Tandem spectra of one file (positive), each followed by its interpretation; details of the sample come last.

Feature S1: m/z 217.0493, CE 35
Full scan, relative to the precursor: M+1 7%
strong (>30%): 202.0260 [C11H6O4+•] 217.0494 [precursor] 185.0233
medium (5-30%): 189.0546 [C11H9O3+ (loss of CO)] 173.0598 [C11H9O2+ (loss of CO2)] 161.0597 [C10H9O2+ (loss of C2O2)]
weak (<5%): 145.0647 158.0364
C12H9O4+; most likely C12H8O4 as [M+H]+. No structure assigned. It comes off at 4104 s.

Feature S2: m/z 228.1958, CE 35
strong (>30%): 193.1587 [C13H21O+ (loss of H2O + NH3)] 175.1482 [C13H19+ (loss of 2 H2O + NH3)] 211.1694 [C13H23O2+ (loss of NH3)] 210.1853 [C13H24NO+ (loss of H2O)]
weak (<5%): 151.1482 [C11H19+ (loss of C2H7NO2)] 147.1169 155.1068 149.1326
C13H26NO2+; most likely C13H25NO2 as [M+H]+. No structure assigned. It comes off at 4217 s.
Chance of each structure for C13H25NO2 [M+H]+: 13-aminotridec-8-enoic acid, NCCCCC=CCCCCCCC(=O)O, p=52%; other, p=48%

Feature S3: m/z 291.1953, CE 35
strong (>30%): 273.1851 [C18H25O2+ (loss of H2O)]
medium (5-30%): 217.1587 [C15H21O+ (loss of C3H6O2)] 255.1744 [C18H23O+ (loss of 2 H2O)] 219.1378 [C14H19O2+ (loss of C4H8O)] 199.1481 [C15H19+ (loss of C3H8O3)] 237.1639 [C18H21+ (loss of 3 H2O)] 171.1017 [C9H15O3+] 223.1329 [C13H19O3+ (loss of C5H8)]
weak (<5%): 227.1799 [C17H23+ (loss of CH2O2 + H2O)] 197.1176 201.1282 233.1535 207.1376 245.1068 145.1007 245.1905 175.1116 171.1167 199.1106 266.0890 167.1006 273.1517
C18H27O3+; most likely C18H26O3 as [M+H]+. No structure assigned. It comes off at 4232 s.

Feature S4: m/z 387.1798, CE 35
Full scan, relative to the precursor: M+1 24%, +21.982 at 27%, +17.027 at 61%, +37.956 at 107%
strong (>30%): 281.1015 [C14H17O6+] 263.0910 [C14H15O5+]
medium (5-30%): 265.1068 [C14H17O5+] 233.0806 [C13H13O4+] 245.0805 [C14H13O4+] 201.0545 [C12H9O3+] 282.1052
weak (<5%): 264.0942 145.0492 266.1094 203.1066 369.1699 246.0835 202.0582 127.0390 215.0698 385.1107 280.7751 263.1352 265.1701 330.3228 266.0719
Ion formula probably C22H27O6+. It comes off at 4331 s.

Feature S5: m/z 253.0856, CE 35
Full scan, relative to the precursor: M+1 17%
strong (>30%): 253.0855 [precursor] 151.0388 [C8H7O3+]
weak (<5%): 197.0957 [C14H13O+ (loss of C2O2)] 238.0627 225.0910 [C15H13O2+ (loss of CO)] 179.0853 [C14H11+ (loss of C2H2O3)] 167.0854 [C13H11+ (loss of C3H2O3)] 100.9816 117.0630 66.0616 179.9190 142.0483 113.9038 247.0699 97.8603 197.0737 150.8696 179.0739 66.0644 150.9738 183.1725 151.1982
C16H13O3+; most likely C16H12O3 as [M+H]+. No structure assigned. It comes off at 4419 s.

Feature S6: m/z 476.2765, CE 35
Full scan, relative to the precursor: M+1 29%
strong (>30%): 335.2584 [C21H35O3+]
weak (<5%): 458.2678
The ion is C23H43NO7P+. It comes off at 4421 s.

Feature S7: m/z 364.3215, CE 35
strong (>30%): 305.2477 [C20H33O2+ (loss of C3H9N)]
weak (<5%): 346.2721 345.2802 327.7282 327.6918 285.0385 244.2688 172.8690 288.2363 187.0296 305.0729 198.8437 195.8301 219.7655 219.7825 284.9709 288.2578 219.7581 195.8161 288.1270
The ion is C23H42NO2+. It comes off at 4428 s.

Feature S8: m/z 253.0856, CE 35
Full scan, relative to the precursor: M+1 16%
strong (>30%): 253.0856 [precursor] 151.0388 [C8H7O3+]
weak (<5%): 225.0911 [C15H13O2+ (loss of CO)] 238.0626 197.0959 [C14H13O+ (loss of C2O2)] 185.0957 137.9528 151.1963 196.8884 196.9208 213.8797 78.0024 78.0057 135.0426 107.1070 135.0508 151.0875 106.0191 150.9883 106.0247 150.9601 213.8475
C16H13O3+; most likely C16H12O3 as [M+H]+. No structure assigned. It comes off at 4467 s.

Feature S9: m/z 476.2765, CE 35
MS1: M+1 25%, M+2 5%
strong (>30%): 335.2578 [C21H35O3+] 458.2669 [C23H41NO6P+ (loss of H2O)]
medium (5-30%): 336.2615 459.2704 415.2243 [C21H36O6P+ (loss of C2H7NO)]
weak (<5%): 261.2214 [C18H29O+] 416.2295 304.2631 243.2113
Fragments are those of a lysophosphatidylethanolamine. Mass fits LPE 18:3, C23H42NO7P, as [M+H]+. It comes off at 4484 s.

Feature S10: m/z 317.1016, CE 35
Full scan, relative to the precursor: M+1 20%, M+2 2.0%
strong (>30%): 233.0445 [C12H9O5+ (loss of C5H8O)]
medium (5-30%): 232.0371 231.0294 [C12H7O5+ (loss of C5H10O)] 234.0482
weak (<5%): 317.1031 [precursor]
The ion is C17H17O6+. It comes off at 4502 s.

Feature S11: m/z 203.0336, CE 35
strong (>30%): 203.0336 [precursor] 159.0439 [C10H7O2+ (loss of CO2)] 147.0439 [C9H7O2+ (loss of C2O2)]
medium (5-30%): 175.0388 [C10H7O3+ (loss of CO)]
weak (<5%): 131.0490 [C9H7O+ (loss of C2O3)] 53.9832
The ion is C11H7O4+. Class: Coumarins and derivatives. May be an in-source fragment. It comes off at 4503 s.

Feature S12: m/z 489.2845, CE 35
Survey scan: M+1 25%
strong (>30%): 325.2375 [C19H33O4+]
medium (5-30%): 289.2167 [C19H29O2+] 471.2748 [C28H39O6+ (loss of H2O)] 251.2009 [C16H27O2+] 307.2272 [C19H31O3+] 147.0441 [C9H7O2+]
weak (<5%): 215.1796 [C16H23+] 233.1902 [C16H25O+] 221.0811 269.2107 481.1378 482.1035 453.2652 479.8538
Ion formula probably C28H41O7+. It comes off at 4611 s.

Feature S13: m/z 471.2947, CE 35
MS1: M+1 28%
strong (>30%): 309.2426 [C19H33O3+]
medium (5-30%): 417.2638 [C25H37O5+ (loss of 3 H2O)] 343.2268 [C22H31O3+] 453.2856 [C25H41O7+ (loss of H2O)] 325.2162 [C22H29O2+] 435.2752 [C25H39O6+ (loss of 2 H2O)] 235.2057 [C16H27O+]
weak (<5%): 361.2371 [C22H33O4+] 217.1954 [C16H25+] 379.2485 [C22H35O5+ (loss of C3H8O3)] 337.2372 [C20H33O4+] 351.2534 277.2167 319.2268 301.2166 307.2053 430.2212 393.2635 297.2209 217.9568 315.2325 399.2535
The ion is C25H43O8+. It comes off at 4656 s.

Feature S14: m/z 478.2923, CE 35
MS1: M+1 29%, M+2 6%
strong (>30%): 337.2733 [C21H37O3+]
medium (5-30%): 338.2769
The ion is C23H45NO7P+. Class: Glycerophospholipids. It comes off at 4696 s.

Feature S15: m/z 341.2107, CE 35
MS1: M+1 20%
strong (>30%): 243.1378 [C16H19O2+ (loss of C6H10O)] 149.0961 [C10H13O+]
medium (5-30%): 323.2008 [C22H27O2+ (loss of H2O)] 323.2400 191.1066 [C12H15O2+] 285.1485 [C18H21O3+ (loss of C4H8)] 244.1414 217.1219 [C14H17O2+] 267.1379 [C18H19O2+ (loss of C4H10O)] 177.0911 [C11H13O2+] 257.1534 [C17H21O2+ (loss of C5H8O)]
weak (<5%): 215.1066 247.2420 281.1538 233.1174 241.1228 324.2044 324.2433 259.1329 201.0907 207.1013 283.1691
The ion is C22H29O3+. It comes off at 4707 s.

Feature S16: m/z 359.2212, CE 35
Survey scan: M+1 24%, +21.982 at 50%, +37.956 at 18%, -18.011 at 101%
strong (>30%): 259.1695 [C17H23O2+] 341.2516 341.2118 [C22H29O3+ (loss of H2O)] 245.1538 [C16H21O2+] 251.2370 303.1594 [C18H23O4+ (loss of C4H8)] 257.1548 [C17H21O2+] 269.2475
medium (5-30%): 136.1265 257.1801 256.8802 235.1691 [C15H23O2+] 120.8533 179.9001 245.1173 [C15H17O3+] 297.7595 259.1331 [C16H19O3+] 96.1241 113.9640 126.9157 176.1432 297.8301
The ion is C22H31O4+. It comes off at 4710 s.

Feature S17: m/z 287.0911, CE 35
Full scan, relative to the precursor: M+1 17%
strong (>30%): 203.0337 [C11H7O4+ (loss of C5H8O)]
weak (<5%): 202.0260 201.0182 215.0339
C16H15O5+; most likely C16H14O5 as [M+H]+. No structure assigned. It comes off at 4718 s.
Chance of each structure for C16H14O5 [M+H]+: Pabulenol, C=C(C)C(O)COc1c2ccoc2cc2oc(=O)ccc12, p=9%; Oxypeucedanin, CC1(C)OC1COc1c2ccoc2cc2oc(=O)ccc12, p=9%; other, p=82%

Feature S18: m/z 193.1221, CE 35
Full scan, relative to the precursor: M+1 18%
strong (>30%): 147.1167 [C11H15+ (loss of CH2O2)] 175.1116 [C12H15O+ (loss of H2O)]
medium (5-30%): 193.1222 [precursor] 137.0596 [C8H9O2+ (loss of C4H8)]
weak (<5%): 165.1273 [C11H17O+ (loss of CO)] 149.1324 105.0699
C12H17O2+; most likely C12H16O2 as [M+H]+. No structure assigned. It comes off at 4724 s.

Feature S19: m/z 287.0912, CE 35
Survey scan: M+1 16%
strong (>30%): 203.0337 [C11H7O4+ (loss of C5H8O)]
medium (5-30%): 202.0261
weak (<5%): 201.0183 215.0339
C16H15O5+; most likely C16H14O5 as [M+H]+. No structure assigned. It comes off at 4774 s.
Chance of each structure for C16H14O5 [M+H]+: Pabulenol, C=C(C)C(O)COc1c2ccoc2cc2oc(=O)ccc12, p=9%; Oxypeucedanin, CC1(C)OC1COc1c2ccoc2cc2oc(=O)ccc12, p=9%; other, p=82%

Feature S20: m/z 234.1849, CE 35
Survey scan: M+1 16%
strong (>30%): 234.1850 [precursor] 105.0698 [C8H9+] 122.0964 [C8H12N+]
weak (<5%): 95.0855 123.0998 92.9428 65.0595 110.8877 165.1838 125.1052 128.0127
C15H24NO+; most likely C15H23NO as [M+H]+. No structure assigned. It comes off at 4802 s.
Chance of each structure for C15H23NO [M+H]+: N-(2-phenylethyl)heptanamide, CCCCCCC(=O)NCCc1ccccc1 (in silico), p=11%; other, p=89%

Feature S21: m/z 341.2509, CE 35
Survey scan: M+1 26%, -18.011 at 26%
strong (>30%): 323.2403 [C20H35OS+ (loss of H2O)]
medium (5-30%): 247.2421 [C18H31+ (loss of C2H6O2S)] 231.1411 [C12H23O2S+] 217.1255 [C11H21O2S+]
weak (<5%): 305.2295 [C20H33S+ (loss of 2 H2O)] 149.1325 [C11H17+] 245.1571 135.1168 147.0477 203.1098 245.2266 189.0947 299.2040 205.1951 259.1720 327.7349 161.0630 88.0438 285.1902 323.1257 323.0930 323.2031
Ion formula probably C20H37O2S+. It comes off at 4822 s.

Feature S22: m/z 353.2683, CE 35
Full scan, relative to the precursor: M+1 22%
strong (>30%): 261.2213 [C18H29O+ (loss of C3H8O3)] 243.2108 [C18H27+]
medium (5-30%): 335.2585 [C21H35O3+ (loss of H2O)] 279.2320 [C18H31O2+ (loss of C3H6O2)]
weak (<5%): 263.2375 [C18H31O+ (loss of C3H6O3)] 317.2481 149.1328 163.1485 187.1487 173.1328 233.2266 245.2272 201.1646 177.1639
The ion is C21H37O4+. It comes off at 4847 s.

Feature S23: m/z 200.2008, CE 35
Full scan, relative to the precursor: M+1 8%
strong (>30%): 200.2007 [precursor]
medium (5-30%): 144.1382 [C8H18NO+ (loss of C4H8)] 130.1225 [C7H16NO+ (loss of C5H10)]
weak (<5%): 170.1538 [C10H20NO+ (loss of C2H6)] 158.1539 [C9H20NO+ (loss of C3H6)] 184.1697 [C11H22NO+ (loss of CH4)] 88.1120 [C5H14N+]
C12H26NO+; most likely C12H25NO as [M+H]+. No structure assigned. It comes off at 4858 s.

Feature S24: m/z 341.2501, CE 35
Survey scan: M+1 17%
strong (>30%): 323.2403 [C20H35OS+ (loss of H2O)]
medium (5-30%): 247.2421 [C18H31+ (loss of C2H6O2S)] 231.1411 [C12H23O2S+] 217.1258 [C11H21O2S+]
weak (<5%): 305.2302 [C20H33S+ (loss of 2 H2O)] 135.1168 [C10H15+] 245.1567 149.1326 147.0475 203.1100 161.0631 259.1731 299.2043 245.2257 205.1941 341.2500 [precursor] 189.0944 241.1619 151.1479 187.0783 175.0791 319.2994
Ion formula probably C20H37O2S+. It comes off at 4880 s.

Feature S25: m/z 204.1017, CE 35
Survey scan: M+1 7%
strong (>30%): 204.1016 [precursor] 189.0783 [C11H11NO2+•]
weak (<5%): 188.0707 [C11H10NO2+ (loss of CH4)] 147.0677 163.0627 148.0516 174.0544 176.0705 89.9274 181.2257
The ion is C12H14NO2+. It comes off at 4909 s.

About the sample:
Listed for the study as a whole: Petroselinum crispum, blank sample
MS platform: LTQ-FT (Thermo Fisher Scientific)
Sample: tissue: shoot; cultivar: Paramount; treatment: cultivation shelf grown; organism: Petroselinum crispum
Title: LC-MS analysis of parsley
